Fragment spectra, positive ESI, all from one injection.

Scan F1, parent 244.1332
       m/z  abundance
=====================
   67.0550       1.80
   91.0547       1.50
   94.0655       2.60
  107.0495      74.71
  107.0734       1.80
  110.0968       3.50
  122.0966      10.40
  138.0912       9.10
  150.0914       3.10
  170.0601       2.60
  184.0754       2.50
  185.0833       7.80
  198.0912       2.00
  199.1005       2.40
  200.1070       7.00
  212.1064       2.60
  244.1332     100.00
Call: Composition C15H18NO2+; not identified further. CE 27.5.
Fragment ions: m/z 107.0495 C7H7O+ | m/z 110.0968 C7H12N+ | m/z 122.0966 C8H12N+ | m/z 138.0912 C8H12NO+ | m/z 150.0914 C9H12NO+ (C6H6O lost) | m/z 185.0833 C12H11NO+• | m/z 200.1070 C13H14NO+ (C2H4O lost) | m/z 244.1332 precursor

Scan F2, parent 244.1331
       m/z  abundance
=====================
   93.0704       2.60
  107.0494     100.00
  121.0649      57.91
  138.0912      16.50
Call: Likely formula C15H17NO2 ([M+H]+, ion C15H18NO2+). CE 27.5.
Possible structures for C15H17NO2 [M+H]+ (probability): 4-[2-[(4-hydroxyphenyl)methylamino]ethyl]phenol, Oc1ccc(CCNCc2ccc(O)cc2)cc1: 0.22 | not listed: 0.78
Fragment ions: m/z 107.0494 C7H7O+ | m/z 121.0649 C8H9O+ | m/z 138.0912 C8H12NO+

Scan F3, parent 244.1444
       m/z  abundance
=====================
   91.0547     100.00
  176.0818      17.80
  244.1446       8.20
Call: Likely formula C14H17N3O ([M+H]+, ion C14H18N3O+). CE 27.5.
Possible structures for C14H17N3O [M+H]+ (probability): 6-benzyl-2,3a,4,5,7,8-hexahydropyrazolo[3,4-d]azepin-3-one, O=C1NN=C2CCN(Cc3ccccc3)CCC12: 0.07 | 2-[(3S)-1-benzylpyrrolidin-3-yl]-5-methyl-1,3,4-oxadiazole, Cc1nnc(C2CCN(Cc3ccccc3)C2)o1: 0.03 | not listed: 0.90
Fragment ions: m/z 91.0547 C7H7+ | m/z 176.0818 C9H10N3O+ (C5H8 lost) | m/z 244.1446 precursor

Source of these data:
Species named by the depositors: Cucurbita moschata
Mass spectrometer: Q Exactive
Study: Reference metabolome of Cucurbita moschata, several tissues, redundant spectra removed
